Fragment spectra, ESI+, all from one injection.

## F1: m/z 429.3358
81.0700 50 C6H9+
95.0855 60 C7H11+
107.0852 44 C8H11+
109.1010 42 C8H13+
118.0858 40
135.0805 44 C9H11O+
159.1167 48 C12H15+
392.2474 41
411.3264 100 C28H43O2+ (H2O lost)
429.3398 40 C28H45O3+ precursor
Assignment: The ion is C28H45O3+. Elutes at 285 s.

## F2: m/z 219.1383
107.0490 27 C7H7O+
159.1170 23 C12H15+ (C2H4O2 lost)
164.0832 23 C10H12O2+•
173.1324 28 C13H17+ (CH2O2 lost)
173.1486 66
177.0910 88 C11H13O2+ (C3H6 lost)
178.0461 49
187.0515 39
187.1457 28
219.1381 100 C14H19O2+ precursor
Assignment: The ion is C14H19O2+. Elutes at 160 s.

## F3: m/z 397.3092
81.0700 24 C6H9+
95.0856 31 C7H11+
107.0855 22 C8H11+
109.1012 24 C8H13+
121.1012 23 C9H13+
135.1166 26 C10H15+
147.1168 22 C11H15+
215.1793 24 C16H23+
357.2789 100 C24H37O2+ (C3H4 lost)
397.3105 53 C27H41O2+ precursor
Assignment: The ion is C27H41O2+. Elutes at 273 s.
Possible structures (probability): 0.22 3beta,7alpha-Dihydroxy-5-cholestenoate, CC(CCCC(C)C1CCC2C3C(O)C=C4CC(O)CCC4(C)C3CCC12C)C(=O)O as [M+H-2H2O]+ | 0.04 CC(CCCC(C)C1CCC2C3C=CC4=CC(O)CCC4(C)C3CCC12C)C(=O)O as [M+H-H2O]+ | 0.04 3beta,4beta-dihydroxycholest-5-en-26-oate, CC(CCCC(C)C1CCC2C3CC=C4C(O)C(O)CCC4(C)C3CCC12C)C(=O)O as [M+H-2H2O]+ | 0.70 not listed

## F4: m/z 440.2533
70.0655 83 C4H8N+
72.0811 82 C4H10N+
84.0809 23 C5H10N+
86.0965 62 C5H12N+
116.0706 77 C5H10NO2+
147.0440 83 C9H7O2+
206.1174 100 C12H16NO2+
277.1902 26 C16H25N2O2+
294.2178 54 C16H28N3O2+
440.2551 55 C25H34N3O4+ precursor
Assignment: C25H34N3O4+; most likely C25H33N3O4 as [M+H]+. No structure assigned. Elutes at 141 s.
Possible structures for C25H33N3O4 [M+H]+ (probability): 0.06 O=C(C=Cc1ccc(O)cc1)NCCCCNCCCNC(=O)CCc1ccc(O)cc1 (in silico) | 0.04 NCCCCN(CCCNC(=O)CCc1ccc(O)cc1)C(=O)C=Cc1ccc(O)cc1 (in silico) | 0.90 not listed

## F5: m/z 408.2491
70.0654 100 C4H8N+
86.0965 6 C5H12N+
162.0549 6 C9H8NO2+
168.1383 51 C10H18NO+
169.1424 5
196.1331 52 C11H18NO2+
197.1362 6
213.1233 14 C10H17N2O3+
293.1851 4 C16H25N2O3+
331.1282 8
Assignment: C21H34N3O5+; most likely C21H33N3O5 as [M+H]+. No structure assigned. Elutes at 177 s.
Possible structures for C21H33N3O5 [M+H]+ (probability): 0.20 CC(C)CCC(=O)N1CCCC1C(=O)N1CCCC1C(=O)N1CCCC1C(=O)O (in silico) | 0.80 not listed

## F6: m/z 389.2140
81.0700 9 C6H9+
95.0855 12 C7H11+
104.0706 25
109.1013 7 C8H13+
273.1846 7
317.1929 79 C14H30NaO6+ (C3H4O2 lost)
318.1963 13
353.2474 19
371.2584 15
389.2150 100 C17H34NaO8+ precursor
Assignment: C17H34NaO8+; most likely C17H34O8 as [M+Na]+. No structure assigned. Another ion of the same compound would help confirm this. Elutes at 182 s.

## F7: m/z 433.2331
70.0655 38 C4H8N+
72.0810 100 C4H10N+
86.0965 10 C5H12N+
89.1072 11 C4H13N2+
149.0597 56 C9H9O2+
191.0699 14 C11H11O3+
285.1115 16 C17H17O4+
398.1968 14 C23H28NO5+ (H2O + NH3 lost)
416.2068 11 C23H30NO6+ (NH3 lost)
433.2314 98 C23H33N2O6+ precursor
Assignment: The ion is C23H33N2O6+. Elutes at 112 s.

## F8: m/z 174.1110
72.0811 48 C4H10N+
86.0965 100 C5H12N+ (C3H4O3 lost)
87.0441 20 C4H7O2+ (C4H9NO lost)
118.0862 36 C5H12NO2+ (C3H4O lost)
128.1069 23 C7H14NO+ (CH2O2 lost)
128.9507 33
129.1021 41
132.1018 27 C6H14NO2+ (C2H2O lost)
156.0655 24
174.1119 43 C8H16NO3+ precursor
Assignment: C8H16NO3+; most likely C8H15NO3 as [M+H]+. No structure assigned. Likely class: Carboxylic acids and derivatives. Elutes at 23 s.

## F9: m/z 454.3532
81.0701 46 C6H9+
95.0855 63 C7H11+
107.0856 45 C8H11+
109.1015 53 C8H13+
121.1012 39 C9H13+
145.1010 40 C11H13+
149.0962 100 C10H13O+
159.1166 41 C12H15+
435.3229 52
454.3506 40 C26H48NO5+ precursor
Assignment: Tentative composition C26H48NO5+. Elutes at 258 s.

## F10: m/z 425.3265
81.0700 34 C6H9+
95.0855 33 C7H11+
109.1011 23 C8H13+
123.0439 65 C7H7O2+
126.0549 19
135.0803 20 C9H11O+
137.0596 100 C8H9O2+
149.0960 42 C10H13O+
163.0753 20 C10H11O2+
389.3051 34 C25H41O3+ (2 H2O lost)
Assignment: C25H45O5+; most likely C25H44O5 as [M+H]+. No structure assigned. Elutes at 300 s.

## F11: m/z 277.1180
70.0653 51 C4H8N+
84.0808 27 C5H10N+
86.0967 38 C5H12N+
116.0706 20 C5H10NO2+
170.0964 23 C12H12N+
213.9229 23
216.1021 100 C13H14NO2+ (CH3NO2 lost)
220.0604 22 C11H10NO4+ (C3H7N lost)
253.0384 22
260.0914 56 C14H14NO4+ (NH3 lost)
Assignment: C14H17N2O4+; most likely C14H16N2O4 as [M+H]+. No structure assigned. Elutes at 113 s.

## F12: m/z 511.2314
72.0810 3
81.0702 8 C6H9+
95.0857 6 C7H11+
149.0961 3
412.2538 8
413.2661 100 C24H38NaO4+ (H2O4S lost)
414.2694 25
415.2186 6
430.2643 9
Assignment: C24H40NaO8S+; most likely C24H40O8S as [M+Na]+. No structure assigned. Likely class: Steroids and steroid derivatives. Elutes at 240 s.

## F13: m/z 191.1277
73.0651 98 C4H9O+
74.0683 5
101.0597 100 C5H9O2+ (C4H10O2 lost)
102.0630 6
116.9662 5
128.0195 5
133.0646 6
139.9820 8
146.0599 8
167.9770 11
Assignment: C9H19O4+; most likely C9H18O4 as [M+H]+. No structure assigned. Elutes at 167 s.
Possible structures for C9H18O4 [M+H]+ (probability): 0.43 1-(1-methoxypropan-2-yloxy)propan-2-yl acetate, COCC(C)OCC(C)OC(C)=O | 0.06 2-(1-methoxypropan-2-yloxy)propyl acetate, COCC(C)OC(C)COC(C)=O | 0.04 2-(2-methoxypropoxy)propyl acetate, COC(C)COC(C)COC(C)=O | 0.47 not listed

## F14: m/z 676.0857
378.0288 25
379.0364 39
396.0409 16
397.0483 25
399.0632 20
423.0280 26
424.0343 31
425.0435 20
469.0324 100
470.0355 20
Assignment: No confident match or formula. Elutes at 94 s.

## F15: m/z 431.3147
81.0700 49 C6H9+
95.0854 38 C7H11+
109.1010 33 C8H13+
121.1013 32 C9H13+
147.1166 26 C11H15+
152.0569 31
159.1171 36 C12H15+
395.2936 54 C27H39O2+ (2 H2O lost)
413.3049 100 C27H41O3+ (H2O lost)
414.3068 34
Assignment: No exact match. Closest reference: Deoxycholic acid, CC(CCC(=O)O)C1CCC2C3CCC4CC(O)CCC4(C)C3CC(O)C12C ([M+H-H2O]+ 375.2894), shifted by +56.0262 (+C3H4O). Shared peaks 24, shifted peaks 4. Ion formula C27H43O4+. The link is tentative. Elutes at 274 s.

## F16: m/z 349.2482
91.0543 41 C7H7+
117.0699 77 C9H9+
118.0731 8
134.0964 24 C9H12N+
141.1274 10 C9H17O+
152.1071 81 C9H14NO+
191.1179 100 C11H15N2O+
192.1213 12
331.2377 85 C20H31N2O2+ (H2O lost)
332.2409 24
Assignment: C20H33N2O3+; most likely C20H32N2O3 as [M+H]+. No structure assigned. Elutes at 273 s.
Possible structures for C20H32N2O3 [M+H]+ (probability): 0.15 CCCCCCCCC(=O)NCC(=O)NC(CO)Cc1ccccc1 (in silico) | 0.85 not listed

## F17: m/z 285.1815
70.0654 35 C4H8N+
72.0810 23 C4H10N+
84.0808 30 C5H10N+
86.0967 28 C5H12N+
116.0705 45 C5H10NO2+
126.0913 100 C7H12NO+
173.0927 25 C7H13N2O3+
188.0707 64
239.1747 21 C13H23N2O2+ (CH2O2 lost)
285.1805 56 C14H25N2O4+ precursor
Assignment: C14H25N2O4+; most likely C14H24N2O4 as [M+H]+. No structure assigned. Elutes at 51 s.

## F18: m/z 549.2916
70.0655 14 C4H8N+
86.0966 30 C5H12N+
100.0757 26 C5H10NO+
116.0706 63 C5H10NO2+
120.0808 36 C8H10N+
146.0811 100 C6H12NO3+
259.1649 58 C12H23N2O4+
260.1682 9
263.1389 58 C14H19N2O3+
287.1596 43 C13H23N2O5+
Assignment: C27H41N4O8+; most likely C27H40N4O8 as [M+H]+. No structure assigned. Likely class: Carboxylic acids and derivatives. Elutes at 158 s.

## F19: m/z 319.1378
81.0700 26 C6H9+
85.0285 17 C4H5O2+
107.0855 23 C8H11+
113.0233 10 C5H5O3+
125.0961 100 C8H13O+
126.0994 9
131.0338 7 C5H7O4+
141.0182 13 C6H5O4+
143.1067 21 C8H15O2+
149.0598 10 C9H9O2+
Assignment: The ion is C14H23O8+. Elutes at 125 s.

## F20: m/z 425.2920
121.1011 17 C9H13+
145.1012 18 C11H13+
159.1171 20 C12H15+
227.1795 42 C17H23+
300.1822 25
353.2476 91 C24H33O2+ (H8O4 lost)
354.2508 27
371.2583 100 C24H35O3+ (3 H2O lost)
372.2619 32
389.2682 31 C24H37O4+ (2 H2O lost)
Assignment: C24H41O6+; most likely C24H40O6 as [M+H]+. No structure assigned. Elutes at 214 s.
Possible structures for C24H40O6 [M+H]+ (probability): 0.17 CC(CCC(=O)O)C1CCC2C3C(O)C(O)C4CC(O)CCC4(C)C3CC(O)C12C | 0.12 CC(CCC(=O)O)C1(O)CCC2C3C(O)CC4CC(O)CCC4(C)C3CC(O)C21C | 0.08 CC(CCC(=O)O)C1C(O)CC2C3C(O)CC4CC(O)CCC4(C)C3CC(O)C21C | 0.08 1beta-Hydroxycholic acid, CC(CCC(=O)O)C1CCC2C3C(O)CC4CC(O)CC(O)C4(C)C3CC(O)C12C | 0.55 not listed

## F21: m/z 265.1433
93.0699 45 C7H9+
107.0856 25 C8H11+
127.0753 39 C7H11O2+
131.0856 23 C10H11+
135.0803 47 C9H11O+
139.0754 37 C8H11O2+
173.1324 23 C13H17+ (C2H4O4 lost)
201.1270 35 C14H17O+ (CH2O2 + H2O lost)
219.1380 100 C14H19O2+ (CH2O2 lost)
247.1328 77 C15H19O3+ (H2O lost)
Assignment: C15H21O4+; most likely C15H20O4 as [M+H]+. No structure assigned. Elutes at 163 s.

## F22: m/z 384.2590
59.0496 65 C3H7O+
74.0967 3
103.0753 17 C5H11O2+
117.0546 4 C5H9O3+
117.0909 5 C6H13O2+
131.0702 100 C6H11O3+
132.0735 6
189.1125 3
311.0795 3
367.2314 4
Assignment: C17H38NO8+; most likely C17H34O8 as [M+NH4]+. No structure assigned. Elutes at 183 s.

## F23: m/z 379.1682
70.0654 44 C4H8N+
72.0810 35 C4H10N+
84.0809 62 C5H10N+
86.0965 82 C5H12N+
116.0705 39 C5H10NO2+
132.1017 40 C6H14NO2+
164.1068 38 C10H14NO+
200.1278 75 C10H18NO3+
246.1335 91 C11H20NO5+
325.1381 100 C15H21N2O6+ (3 H2O lost)
Assignment: C15H27N2O9+; most likely C15H26N2O9 as [M+H]+. No structure assigned. Elutes at 27 s.

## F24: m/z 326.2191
59.0496 85 C3H7O+
70.0654 8
103.0753 20 C5H11O2+
117.0909 5 C6H13O2+
131.0702 100 C6H11O3+
132.0737 8
164.0706 6 C9H10NO2+
202.0838 13
307.1503 12
309.1911 8 C14H29O7+ (NH3 lost)
Assignment: C14H32NO7+; most likely C14H28O7 as [M+NH4]+. No structure assigned. Elutes at 158 s.

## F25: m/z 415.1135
162.0549 83 C9H8NO2+
163.0584 8
208.0604 100 C10H10NO4+
209.0638 12
Assignment: The ion is C20H19N2O8+. Elutes at 91 s.

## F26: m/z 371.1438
70.0654 37 C4H8N+
84.0808 30 C5H10N+
97.0283 24 C5H5O2+
116.0704 66 C5H10NO2+
128.0706 21 C6H10NO2+
164.0703 49 C9H10NO2+
182.0806 22 C9H12NO3+
192.0651 45 C10H10NO3+
227.1026 100 C10H15N2O4+
335.1219 20 C16H19N2O6+ (2 H2O lost)
Assignment: The ion is C16H23N2O8+. Likely class: Carboxylic acids and derivatives. Elutes at 33 s.

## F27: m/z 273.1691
67.0546 44 C5H7+
81.0701 37 C6H9+
95.0856 52 C7H11+
131.0854 21 C10H11+
173.1325 100 C13H17+
191.1431 63 C13H19O+ (CH6O4 lost)
209.1537 71 C13H21O2+ (CH2O2 + H2O lost)
219.1382 33 C14H19O2+ (3 H2O lost)
237.1485 26 C14H21O3+ (2 H2O lost)
255.1586 34 C14H23O4+ (H2O lost)
Assignment: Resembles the [M+H]+ spectrum of a known compound (O=C(O)CCCCCCCCCCC(=O)CCCCC(=O)O, m/z 315.2166); the precursor differs by -C3H6. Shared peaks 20, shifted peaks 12. That gives C14H24O5 ([M+H]+). The link is tentative. Elutes at 160 s.

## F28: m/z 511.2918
84.0809 30 C5H10N+
98.0964 44 C6H12N+
100.0756 24 C5H10NO+
155.1179 38 C8H15N2O+
214.1916 18 C11H24N3O+
251.0698 28 C16H11O3+
265.0853 51 C17H13O3+
493.2808 100 C28H37N4O4+ (H2O lost)
494.2842 38
511.2923 34 C28H39N4O5+ precursor
Assignment: C28H39N4O5+; most likely C28H38N4O5 as [M+H]+. No structure assigned. Elutes at 32 s.

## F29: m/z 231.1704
55.0547 4 C4H7+
72.0810 99 C4H10N+
73.0844 5
86.0965 100 C5H12N+
87.0998 7
116.0706 6 C5H10NO2+
117.0740 4
132.1020 7 C6H14NO2+ (C5H9NO lost)
185.1648 6 C10H21N2O+ (CH2O2 lost)
231.1703 10 C11H23N2O3+ precursor
Assignment: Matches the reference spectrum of ValylIsoleucine. Formula C11H22N2O3, ion [M+H]+, structure C(C)(C)C(N)C(=O)NC(C(=O)O)C(C)CC. Could also be Leucylvaline (CC(C)CC(N)C(=O)NC(C(=O)O)C(C)C). Compound class: Organic acids and derivatives > Carboxylic acids and derivatives. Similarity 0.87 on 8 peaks. Elutes at 55 s.

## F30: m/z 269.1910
95.0855 50 C7H11+
107.0855 31 C8H11+
143.0856 49 C11H11+
145.1011 46 C11H13+
147.1168 26 C11H15+
155.0852 43 C12H11+
215.1432 45 C15H19O+ (C4H6 lost)
241.1949 77 C18H25+ (CO lost)
251.1806 44 C19H23+ (H2O lost)
269.1911 100 C19H25O+ precursor
Assignment: The ion is C19H25O+. Elutes at 154 s.

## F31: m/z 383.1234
70.0655 11 C4H8N+
72.0811 7 C4H10N+
84.0810 7 C5H10N+
86.0964 15
116.0705 9 C5H10NO2+
146.0600 78 C9H8NO+
147.0639 8
192.0654 100 C10H10NO3+
193.0692 11
336.1936 8
Assignment: The ion is C20H19N2O6+. Elutes at 118 s.

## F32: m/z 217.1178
70.0655 30 C4H8N+
72.0811 10 C4H10N+
74.0603 32 C3H8NO+
84.0809 20 C5H10N+
114.0550 13 C5H8NO2+
116.0706 100 C5H10NO2+
128.0706 13 C6H10NO2+ (C3H7NO2 lost)
172.0970 12 C8H14NO3+ (CH3NO lost)
200.1282 33
217.1190 19 C9H17N2O4+ precursor
Assignment: C9H17N2O4+; most likely C9H16N2O4 as [M+H]+. No structure assigned. Likely class: Carboxylic acids and derivatives. Elutes at 23 s.
Possible structures for C9H16N2O4 [M+H]+ (probability): 0.46 H-thr-pro-oh, CC(O)C(N)C(=O)N1CCCC1C(=O)O | 0.54 not listed

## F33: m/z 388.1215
70.0654 56 C4H8N+
72.0811 80 C4H10N+
84.0809 78 C5H10N+
86.0965 99 C5H12N+
116.0706 50 C5H10NO2+
129.1021 49
130.0497 44 C5H8NO3+
147.0762 58
345.1372 45
356.0954 100 C13H19NNaO9+ (CH4O lost)
Assignment: C14H23NNaO10+; most likely C14H23NO10 as [M+Na]+. No structure assigned. Another ion of the same compound would help confirm this. Elutes at 28 s.

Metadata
Source: Mus musculus
Mass spectrometer: Q Exactive
Preparation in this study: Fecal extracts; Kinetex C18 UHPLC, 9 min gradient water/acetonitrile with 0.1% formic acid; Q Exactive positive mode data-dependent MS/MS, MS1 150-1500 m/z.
Strain: C57BL/6N
Material: feces
Method: C18 UHPLC, Q Exactive, positive mode
Data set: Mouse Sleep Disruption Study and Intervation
Tags: Sleep Disruption
